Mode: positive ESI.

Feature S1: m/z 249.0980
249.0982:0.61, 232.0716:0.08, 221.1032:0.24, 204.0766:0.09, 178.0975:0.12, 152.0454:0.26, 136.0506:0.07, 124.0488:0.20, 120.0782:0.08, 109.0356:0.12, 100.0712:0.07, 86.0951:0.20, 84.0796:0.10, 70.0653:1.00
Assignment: Ion formula C11H13N4O3+; adduct and structure open. Likely class: Carboxylic acids and derivatives. Elutes at 7.8 min.
Peak assignments: 249.0982 precursor; 232.0716 C11H10N3O3+ (loss of NH3); 221.1032 C10H13N4O2+ (loss of CO); 204.0766 C10H10N3O2+ (loss of CH3NO); 178.0975 C9H12N3O+ (loss of C2HNO2); 152.0454 C6H6N3O2+ (loss of C5H7NO); 136.0506 C6H6N3O+ (loss of C5H7NO2); 84.0796 C5H10N+ (loss of C6H3N3O3); 70.0653 C4H8N+ (loss of C7H5N3O3)

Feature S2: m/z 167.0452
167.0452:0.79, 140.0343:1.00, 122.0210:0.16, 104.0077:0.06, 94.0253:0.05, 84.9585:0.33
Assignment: C7H7N2O3+; most likely C7H6N2O3 as [M+H]+. No structure assigned. Likely class: Pyridines and derivatives. Elutes at 7.1 min.
Peak assignments: 167.0452 precursor; 140.0343 C6H6NO3+ (loss of HCN)
Chance of each structure for C7H6N2O3 [M+H]+: 6-carbamoylpyridine-2-carboxylic acid, NC(=O)c1cccc(C(=O)O)n1 (0.12); 2-carbamoylpyridine-4-carboxylic acid, NC(=O)c1cc(C(=O)O)ccn1 (0.08); something else (0.80)

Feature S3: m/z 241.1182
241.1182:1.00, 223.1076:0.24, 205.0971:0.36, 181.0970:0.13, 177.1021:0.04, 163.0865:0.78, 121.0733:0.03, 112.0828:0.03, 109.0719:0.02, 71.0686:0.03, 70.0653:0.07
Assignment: C11H17N2O4+; most likely C11H16N2O4 as [M+H]+. No structure assigned. Elutes at 6.6 min.
Peak assignments: 241.1182 precursor; 223.1076 C11H15N2O3+ (loss of H2O); 205.0971 C11H13N2O2+ (loss of 2 H2O); 181.0970 C9H13N2O2+ (loss of C2H4O2); 177.1021 C10H13N2O+ (loss of CH2O2 + H2O); 163.0865 C9H11N2O+ (loss of C2H6O3); 70.0653 C4H8N+ (loss of C7H9NO4)

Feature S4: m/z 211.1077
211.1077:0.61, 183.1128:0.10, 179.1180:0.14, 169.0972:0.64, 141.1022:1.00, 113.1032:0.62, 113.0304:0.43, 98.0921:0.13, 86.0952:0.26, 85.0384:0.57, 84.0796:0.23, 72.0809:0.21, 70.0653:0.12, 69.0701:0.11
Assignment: Ion formula C10H15N2O3+; adduct and structure open. This ion alone may not settle the call. Elutes at 7.6 min.
Peak assignments: 211.1077 precursor; 183.1128 C9H15N2O2+ (loss of CO); 169.0972 C8H13N2O2+ (loss of C2H2O); 141.1022 C7H13N2O+ (loss of C3H2O2); 86.0952 C5H12N+ (loss of C5H3NO3); 85.0384 C3H5N2O+ (loss of C7H10O2); 84.0796 C5H10N+ (loss of C5H5NO3); 72.0809 C4H10N+ (loss of C6H5NO3); 70.0653 C4H8N+ (loss of C6H7NO3); 69.0701 C5H9+ (loss of C5H6N2O3)

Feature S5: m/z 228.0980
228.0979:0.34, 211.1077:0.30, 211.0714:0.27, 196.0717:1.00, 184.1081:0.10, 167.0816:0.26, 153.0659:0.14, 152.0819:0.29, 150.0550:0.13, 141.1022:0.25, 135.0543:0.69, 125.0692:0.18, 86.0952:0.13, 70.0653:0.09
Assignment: Ion formula C9H14N3O4+; adduct and structure open. Elutes at 7.3 min.
Peak assignments: 228.0979 precursor; 211.0714 C9H11N2O4+ (loss of NH3); 196.0717 C8H10N3O3+ (loss of CH4O); 184.1081 C8H14N3O2+ (loss of CO2); 167.0816 C8H11N2O2+ (loss of CH3NO2); 153.0659 C7H9N2O2+ (loss of C2H5NO2); 152.0819 C7H10N3O+ (loss of C2H4O3); 150.0550 C8H8NO2+ (loss of CH6N2O2); 141.1022 C7H13N2O+ (loss of C2HNO3); 135.0543 C7H7N2O+ (loss of C2H7NO3); 86.0952 C5H12N+ (loss of C4H2N2O4); 70.0653 C4H8N+ (loss of C5H6N2O4)

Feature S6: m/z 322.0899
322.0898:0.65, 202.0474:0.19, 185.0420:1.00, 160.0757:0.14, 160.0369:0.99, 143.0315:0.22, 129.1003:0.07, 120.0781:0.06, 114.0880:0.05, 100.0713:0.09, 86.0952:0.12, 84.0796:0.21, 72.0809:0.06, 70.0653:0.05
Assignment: C13H17NNaO7+; most likely C13H17NO7 as [M+Na]+. No structure assigned. Elutes at 7.9 min.
Peak assignments: 322.0898 precursor; 202.0474 C9H9NNaO3+ (loss of C4H8O4); 185.0420 C6H10NaO5+ (loss of C7H7NO2); 160.0757 C10H10NO+ (loss of C3H7NaO6); 160.0369 C7H7NNaO2+ (loss of C6H10O5); 143.0315 C4H8NaO4+ (loss of C9H9NO3); 120.0781 C6H11NNa+; 86.0952 C5H12N+; 84.0796 C5H10N+; 72.0809 C4H10N+; 70.0653 C4H8N+
Chance of each structure for C13H17NO7 [M+Na]+: anthraniloyl-O-glucose, Nc1ccccc1C(=O)OC1OC(CO)C(O)C(O)C1O (0.19); O=C(O)c1ccccc1NC1OC(CO)C(O)C(O)C1O (0.07); something else (0.74)

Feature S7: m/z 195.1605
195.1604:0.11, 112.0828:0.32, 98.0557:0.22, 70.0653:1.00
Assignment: Ion formula C10H19N4+; adduct and structure open. Elutes at 7.5 min.
Peak assignments: 195.1604 precursor; 70.0653 C4H8N+ (loss of C6H11N3)

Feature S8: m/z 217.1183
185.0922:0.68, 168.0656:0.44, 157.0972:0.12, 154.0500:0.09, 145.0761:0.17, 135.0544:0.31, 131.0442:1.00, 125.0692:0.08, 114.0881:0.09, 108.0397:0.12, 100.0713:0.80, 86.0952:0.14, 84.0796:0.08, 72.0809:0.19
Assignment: Ion formula C9H17N2O4+; adduct and structure open. Elutes at 7.1 min.
Peak assignments: 185.0922 C8H13N2O3+ (loss of CH4O); 168.0656 C8H10NO3+ (loss of CH7NO); 157.0972 C7H13N2O2+ (loss of C2H4O2); 154.0500 C7H8NO3+ (loss of C2H9NO); 145.0761 C9H9N2+ (loss of H8O4); 135.0544 C7H7N2O+ (loss of C2H10O3); 131.0442 C4H7N2O3+ (loss of C5H10O); 86.0952 C5H12N+ (loss of C4H5NO4); 84.0796 C5H10N+ (loss of C4H7NO4); 72.0809 C4H10N+ (loss of C5H7NO4)

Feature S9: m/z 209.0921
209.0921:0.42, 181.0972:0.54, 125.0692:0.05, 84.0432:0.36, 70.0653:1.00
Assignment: Ion formula C10H13N2O3+; adduct and structure open. Elutes at 6.9 min.
Peak assignments: 209.0921 precursor; 181.0972 C9H13N2O2+ (loss of CO); 84.0432 C4H6NO+ (loss of C6H7NO2); 70.0653 C4H8N+ (loss of C6H5NO3)
Chance of each structure: 1,7-diazatricyclo[7.3.0.03,7]dodecane-2,6,8-trione, O=C1C2CCC(=O)N2C(=O)C2CCCN12 as [M+H]+ (0.21); Cyclo(Pro-Glu), O=C(O)CCC1NC(=O)C2CCCN2C1=O as [M+H-H2O]+ (0.10); PyroGlu-Pro, O=C1CCC(C(=O)N2CCCC2C(=O)O)N1 as [M+H-H2O]+ (0.06); something else (0.63)

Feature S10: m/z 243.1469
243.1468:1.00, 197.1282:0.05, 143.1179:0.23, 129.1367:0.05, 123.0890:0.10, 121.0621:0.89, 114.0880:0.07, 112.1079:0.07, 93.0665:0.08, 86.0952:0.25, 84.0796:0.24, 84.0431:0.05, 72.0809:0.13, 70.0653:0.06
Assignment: C13H20N2NaO+; most likely C13H20N2O as [M+Na]+. No structure assigned. This ion alone may not settle the call. Elutes at 8.1 min.
Peak assignments: 243.1468 precursor; 143.1179 C7H15N2O+ (loss of C6H5Na); 123.0890 C5H12N2Na+ (loss of C8H8O); 121.0621 C6H10NaO+ (loss of C7H10N2); 86.0952 C5H12N+ (loss of C8H8NNaO); 84.0796 C5H10N+ (loss of C8H10NNaO); 84.0431 C4H6NO+ (loss of C9H14NNa); 72.0809 C4H10N+ (loss of C9H10NNaO); 70.0653 C4H8N+ (loss of C9H12NNaO)

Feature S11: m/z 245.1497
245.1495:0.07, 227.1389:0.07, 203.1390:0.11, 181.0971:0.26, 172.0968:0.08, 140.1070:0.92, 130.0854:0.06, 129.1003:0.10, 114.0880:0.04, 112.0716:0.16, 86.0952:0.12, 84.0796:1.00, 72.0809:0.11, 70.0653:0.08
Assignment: C11H21N2O4+; most likely C11H20N2O4 as [M+H]+. No structure assigned. Elutes at 7.5 min.
Peak assignments: 245.1495 precursor; 227.1389 C11H19N2O3+ (loss of H2O); 203.1390 C9H19N2O3+ (loss of C2H2O); 181.0971 C9H13N2O2+ (loss of C2H8O2); 172.0968 C8H14NO3+ (loss of C3H7NO); 140.1070 C8H14NO+ (loss of C3H7NO3); 130.0854 C6H12NO2+ (loss of C5H9NO2); 86.0952 C5H12N+ (loss of C6H9NO4); 84.0796 C5H10N+ (loss of C6H11NO4); 72.0809 C4H10N+ (loss of C7H11NO4); 70.0653 C4H8N+ (loss of C7H13NO4)
Chance of each structure for C11H20N2O4 [M+H]+: 2-acetamido-6-(propanoylamino)hexanoic acid, CCC(=O)NCCCCC(NC(C)=O)C(=O)O (in silico) (0.22); something else (0.78)

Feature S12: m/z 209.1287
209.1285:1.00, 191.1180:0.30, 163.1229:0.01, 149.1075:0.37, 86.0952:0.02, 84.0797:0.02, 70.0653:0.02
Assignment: Ion formula C11H17N2O2+; adduct and structure open. Elutes at 7.3 min.
Peak assignments: 209.1285 precursor; 191.1180 C11H15N2O+ (loss of H2O); 149.1075 C9H13N2+ (loss of C2H4O2); 86.0952 C5H12N+ (loss of C6H5NO2); 84.0797 C5H10N+ (loss of C6H7NO2); 70.0653 C4H8N+ (loss of C7H9NO2)

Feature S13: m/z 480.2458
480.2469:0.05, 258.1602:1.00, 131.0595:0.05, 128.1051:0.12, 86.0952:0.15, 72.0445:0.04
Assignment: Unknown. Elutes at 7.3 min.

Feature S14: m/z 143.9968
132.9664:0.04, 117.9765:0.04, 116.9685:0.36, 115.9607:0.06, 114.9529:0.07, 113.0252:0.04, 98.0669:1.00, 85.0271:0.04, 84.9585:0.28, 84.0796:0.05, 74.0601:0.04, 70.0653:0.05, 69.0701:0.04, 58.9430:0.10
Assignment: Unknown. Elutes at 6.5 min.

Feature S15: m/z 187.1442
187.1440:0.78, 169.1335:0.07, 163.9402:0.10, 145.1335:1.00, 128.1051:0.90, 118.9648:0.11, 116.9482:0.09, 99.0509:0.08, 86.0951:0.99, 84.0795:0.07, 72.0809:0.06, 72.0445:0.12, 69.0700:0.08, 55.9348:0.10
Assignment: C9H18N2O2, seen as [M+H]+; assigned to N-(5-acetamidopentyl)acetamide, CC(=O)NCCCCCNC(C)=O. Likely class: Carboxylic acids and derivatives. Elutes at 7.5 min.
Peak assignments: 187.1440 precursor; 169.1335 C9H17N2O+ (loss of H2O); 145.1335 C7H17N2O+ (loss of C2H2O); 86.0951 C5H12N+ (loss of C4H7NO2); 84.0795 C5H10N+ (loss of C4H9NO2); 72.0809 C4H10N+ (loss of C5H9NO2); 72.0445 C3H6NO+ (loss of C6H13NO); 69.0700 C5H9+ (loss of C4H10N2O2)
Chance of each structure for C9H18N2O2 [M+H]+: N-(5-acetamidopentyl)acetamide, CC(=O)NCCCCCNC(C)=O (0.94); something else (0.06)

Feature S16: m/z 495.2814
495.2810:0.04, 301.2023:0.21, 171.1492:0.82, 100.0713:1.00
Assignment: Not annotated. Elutes at 6.5 min.

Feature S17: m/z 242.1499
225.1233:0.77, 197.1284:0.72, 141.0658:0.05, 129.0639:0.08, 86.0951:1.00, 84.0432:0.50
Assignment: Ion formula C11H20N3O3+; adduct and structure open. This ion alone may not settle the call. Elutes at 7.8 min.
Peak assignments: 225.1233 C11H17N2O3+ (loss of NH3); 197.1284 C10H17N2O2+ (loss of CH3NO); 141.0658 C6H9N2O2+ (loss of C5H11NO); 86.0951 C5H12N+ (loss of C6H8N2O3); 84.0432 C4H6NO+ (loss of C7H14N2O2)

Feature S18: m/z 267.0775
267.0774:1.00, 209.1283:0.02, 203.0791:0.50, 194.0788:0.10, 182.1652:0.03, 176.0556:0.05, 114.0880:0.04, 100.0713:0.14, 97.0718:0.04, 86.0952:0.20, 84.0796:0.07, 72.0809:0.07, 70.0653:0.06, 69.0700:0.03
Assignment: C10H16N2NaO3S+; most likely C10H16N2O3S as [M+Na]+. No structure assigned. This ion alone may not settle the call. Elutes at 6.9 min.
Peak assignments: 267.0774 precursor; 203.0791 C9H12N2NaO2+ (loss of CH4OS); 194.0788 C8H13NNaO3+ (loss of C2H3NS); 86.0952 C5H12N+ (loss of C5H4NNaO3S); 84.0796 C5H10N+ (loss of C5H6NNaO3S); 72.0809 C4H10N+ (loss of C6H6NNaO3S); 70.0653 C4H8N+ (loss of C6H8NNaO3S); 69.0700 C5H9+ (loss of C5H7N2NaO3S)

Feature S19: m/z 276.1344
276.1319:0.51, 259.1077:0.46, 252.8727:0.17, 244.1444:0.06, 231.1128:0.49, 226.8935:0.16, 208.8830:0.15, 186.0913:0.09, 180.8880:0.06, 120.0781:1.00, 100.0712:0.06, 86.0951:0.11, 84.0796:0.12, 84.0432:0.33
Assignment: Ion formula C14H18N3O3+; adduct and structure open. This ion alone may not settle the call. Elutes at 8.0 min.
Peak assignments: 276.1319 precursor; 259.1077 C14H15N2O3+ (loss of NH3); 231.1128 C13H15N2O2+ (loss of CH3NO); 186.0913 C12H12NO+ (loss of C2H6N2O2); 86.0951 C5H12N+ (loss of C9H6N2O3); 84.0796 C5H10N+ (loss of C9H8N2O3); 84.0432 C4H6NO+ (loss of C10H12N2O2)

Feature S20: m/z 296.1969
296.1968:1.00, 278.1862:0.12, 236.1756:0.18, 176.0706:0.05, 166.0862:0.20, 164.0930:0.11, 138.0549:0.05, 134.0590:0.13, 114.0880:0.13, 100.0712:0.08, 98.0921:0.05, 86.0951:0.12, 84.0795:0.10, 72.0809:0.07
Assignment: Ion formula C15H26N3O3+; adduct and structure open. Elutes at 7.7 min.
Peak assignments: 296.1968 precursor; 278.1862 C15H24N3O2+ (loss of H2O); 236.1756 C13H22N3O+ (loss of C2H4O2); 166.0862 C9H12NO2+ (loss of C6H14N2O); 164.0930 C9H12N2O+•; 138.0549 C7H8NO2+ (loss of C8H18N2O); 134.0590 C8H8NO+ (loss of C7H18N2O2); 86.0951 C5H12N+; 84.0795 C5H10N+; 72.0809 C4H10N+

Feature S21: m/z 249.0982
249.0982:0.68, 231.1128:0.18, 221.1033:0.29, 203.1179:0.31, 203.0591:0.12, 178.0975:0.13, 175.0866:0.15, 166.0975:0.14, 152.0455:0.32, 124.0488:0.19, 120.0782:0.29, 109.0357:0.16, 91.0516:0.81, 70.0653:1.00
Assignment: Ion formula C11H13N4O3+; adduct and structure open. Elutes at 8.2 min.
Peak assignments: 249.0982 precursor; 221.1033 C10H13N4O2+ (loss of CO); 178.0975 C9H12N3O+ (loss of C2HNO2); 175.0866 C10H11N2O+ (loss of CH2N2O2); 166.0975 C8H12N3O+ (loss of C3HNO2); 152.0455 C6H6N3O2+ (loss of C5H7NO); 70.0653 C4H8N+ (loss of C7H5N3O3)

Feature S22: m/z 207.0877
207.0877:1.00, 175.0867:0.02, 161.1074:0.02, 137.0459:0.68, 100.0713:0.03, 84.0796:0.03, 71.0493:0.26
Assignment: C9H11N4O2+; most likely C9H10N4O2 as [M+H]+. No structure assigned. Likely class: Imidazopyrimidines. Elutes at 6.7 min.
Peak assignments: 207.0877 precursor; 137.0459 C5H5N4O+ (loss of C4H6O); 71.0493 C4H7O+ (loss of C5H4N4O)
Chance of each structure for C9H10N4O2 [M+H]+: CC(=O)CCn1cnc2c(=O)[nH]cnc21 (in silico) (0.06); CC(=O)CCn1cnc2nc[nH]c(=O)c21 (in silico) (0.05); something else (0.89)

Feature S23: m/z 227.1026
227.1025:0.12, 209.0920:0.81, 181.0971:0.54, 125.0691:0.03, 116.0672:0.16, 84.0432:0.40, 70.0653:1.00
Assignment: [M+H]+ of PyroGlu-Pro (C10H14N2O4); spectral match. O=C1CCC(C(=O)N2CCCC2C(=O)O)N1. Elutes at 6.8 min.
Peak assignments: 227.1025 precursor; 209.0920 C10H13N2O3+ (loss of H2O); 181.0971 C9H13N2O2+ (loss of CH2O2); 84.0432 C4H6NO+ (loss of C6H9NO3); 70.0653 C4H8N+ pyrrolinium (proline/pyrrolidine immonium)

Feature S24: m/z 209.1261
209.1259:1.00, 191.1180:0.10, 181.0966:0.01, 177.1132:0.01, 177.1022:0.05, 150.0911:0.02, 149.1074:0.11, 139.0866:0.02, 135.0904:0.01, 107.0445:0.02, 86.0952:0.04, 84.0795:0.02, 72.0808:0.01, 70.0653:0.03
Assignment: Ion formula C9H18N2NaO2+; adduct and structure open. This ion alone may not settle the call. Elutes at 7.5 min.
Peak assignments: 209.1259 precursor; 150.0911 C9H12NO+ (loss of H6NNaO); 149.1074 C9H13N2+ (loss of H5NaO2); 139.0866 C7H11N2O+ (loss of C2H7NaO); 135.0904 C8H11N2+ (loss of CH7NaO2); 86.0952 C5H12N+ (loss of C4H6NNaO2); 84.0795 C5H10N+ (loss of C4H8NNaO2); 72.0808 C4H10N+ (loss of C5H8NNaO2); 70.0653 C4H8N+ (loss of C5H10NNaO2)

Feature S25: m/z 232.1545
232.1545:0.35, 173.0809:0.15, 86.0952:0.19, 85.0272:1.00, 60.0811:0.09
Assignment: Level 3: CAR 4:0 | C11H21NO4 | [M+H]+. Elutes at 6.4 min.
Peak assignments: 232.1545 precursor; 173.0809 C8H13O4+ (loss of C3H9N); 86.0952 C5H12N+ (loss of C6H10O4); 85.0272 C4H5O2+ (loss of C7H17NO2); 60.0811 C3H10N+ (loss of C8H12O4)

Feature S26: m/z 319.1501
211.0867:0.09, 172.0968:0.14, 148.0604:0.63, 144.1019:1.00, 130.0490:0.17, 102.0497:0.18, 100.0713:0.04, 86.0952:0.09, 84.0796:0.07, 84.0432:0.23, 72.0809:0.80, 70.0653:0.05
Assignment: C13H23N2O7+; most likely C13H22N2O7 as [M+H]+. No structure assigned. Likely class: Carboxylic acids and derivatives. Elutes at 7.9 min.
Peak assignments: 172.0968 C8H14NO3+ (loss of C5H9NO4); 148.0604 C5H10NO4+ (loss of C8H13NO3); 144.1019 C7H14NO2+ (loss of C6H9NO5); 130.0490 C5H8NO3+ (loss of C8H15NO4); 86.0952 C5H12N+; 84.0796 C5H10N+; 84.0432 C4H6NO+; 72.0809 C4H10N+; 70.0653 C4H8N+
Chance of each structure for C13H22N2O7 [M+H]+: CC(O)C(=O)NC(C(=O)NC(CCC(=O)O)C(=O)O)C(C)C (in silico) (0.15); something else (0.85)

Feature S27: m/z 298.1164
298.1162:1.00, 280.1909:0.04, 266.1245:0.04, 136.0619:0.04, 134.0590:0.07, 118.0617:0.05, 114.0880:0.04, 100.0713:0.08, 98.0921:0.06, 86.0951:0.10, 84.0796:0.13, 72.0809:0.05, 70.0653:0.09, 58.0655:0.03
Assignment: Ion formula C14H17N3NaO3+; adduct and structure open. This ion alone may not settle the call. Elutes at 8.0 min.
Peak assignments: 298.1162 precursor; 136.0619 C7H8N2O+•; 134.0590 C8H8NO+ (loss of C6H9N2NaO2); 86.0951 C5H12N+; 84.0796 C5H10N+; 72.0809 C4H10N+; 70.0653 C4H8N+; 58.0655 C3H8N+

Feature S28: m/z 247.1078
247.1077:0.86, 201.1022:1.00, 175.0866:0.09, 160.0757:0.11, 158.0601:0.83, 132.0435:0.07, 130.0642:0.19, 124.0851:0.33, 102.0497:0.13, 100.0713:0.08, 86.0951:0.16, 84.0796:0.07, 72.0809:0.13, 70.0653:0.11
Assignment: C13H15N2O3+; most likely C13H14N2O3 as [M+H]+. No structure assigned. Elutes at 7.5 min.
Peak assignments: 247.1077 precursor; 201.1022 C12H13N2O+ (loss of CH2O2); 175.0866 C10H11N2O+ (loss of C3H4O2); 160.0757 C10H10NO+ (loss of C3H5NO2); 158.0601 C10H8NO+ (loss of C3H7NO2); 132.0435 C8H6NO+ (loss of C5H9NO2); 130.0642 C9H8N+ (loss of C4H7NO3); 84.0796 C5H10N+ (loss of C8H5NO3); 72.0809 C4H10N+ (loss of C9H5NO3); 70.0653 C4H8N+ (loss of C9H7NO3)
Chance of each structure for C13H14N2O3 [M+H]+: CC1NC(C(=O)O)CC12C(=O)Nc1ccccc12 (in silico) (0.10); CC1NC(C)C2(OC1=O)C(=O)Nc1ccccc12 (in silico) (0.03); something else (0.87)

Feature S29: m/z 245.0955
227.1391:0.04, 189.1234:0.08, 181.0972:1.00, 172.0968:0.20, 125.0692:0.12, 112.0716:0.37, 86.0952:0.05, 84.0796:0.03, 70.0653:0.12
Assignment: C10H17N2O3S+; most likely C10H16N2O3S as [M+H]+. No structure assigned. Elutes at 6.9 min.
Peak assignments: 181.0972 C9H13N2O2+ (loss of CH4OS); 172.0968 C8H14NO3+ (loss of C2H3NS); 86.0952 C5H12N+ (loss of C5H5NO3S); 70.0653 C4H8N+ (loss of C6H9NO3S)
Chance of each structure for C10H16N2O3S [M+H]+: Cyclo(L-Pro-OMet), C[S+]([O-])CCC1NC(=O)C2CCCN2C1=O (0.36); something else (0.64)

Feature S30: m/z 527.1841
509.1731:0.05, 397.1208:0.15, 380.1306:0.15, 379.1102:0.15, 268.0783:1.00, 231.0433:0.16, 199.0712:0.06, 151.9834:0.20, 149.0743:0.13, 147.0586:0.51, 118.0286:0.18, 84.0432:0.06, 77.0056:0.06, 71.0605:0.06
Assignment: C19H35N4O9S2+; most likely C19H34N4O9S2 as [M+H]+. No structure assigned. Elutes at 7.8 min.
Peak assignments: 509.1731 C19H33N4O8S2+ (loss of H2O); 199.0712 C8H11N2O4+; 151.9834 C3H6NO2S2+; 149.0743 C5H13N2OS+; 147.0586 C5H11N2OS+; 118.0286 C7H4NO+; 77.0056 C2H5OS+; 71.0605 C3H7N2+
Chance of each structure for C19H34N4O9S2 [M+H]+: CC(C)(CO)C(O)C(=O)NCCC(=O)NCCSSCC(NC(=O)CCC(N)C(=O)O)C(=O)O (in silico) (0.21); something else (0.79)

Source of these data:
Species: Caenorhabditis elegans
Mass spectrometer: Q Exactive HF
Preparation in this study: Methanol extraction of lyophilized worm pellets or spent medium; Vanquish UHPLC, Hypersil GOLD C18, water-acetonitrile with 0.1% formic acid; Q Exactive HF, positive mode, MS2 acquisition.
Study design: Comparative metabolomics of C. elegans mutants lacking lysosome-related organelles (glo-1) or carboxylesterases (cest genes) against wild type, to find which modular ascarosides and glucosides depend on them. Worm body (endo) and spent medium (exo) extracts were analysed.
Method: positive ion mode
Genotype: cest-33 mutant
Material: spent medium (exo-metabolome)
Data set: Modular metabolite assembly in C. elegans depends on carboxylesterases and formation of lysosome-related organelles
Keywords: metabolomics, C. elegans, carboxylesterase, biosynthesis, Lysosome related organelles, Gut granules
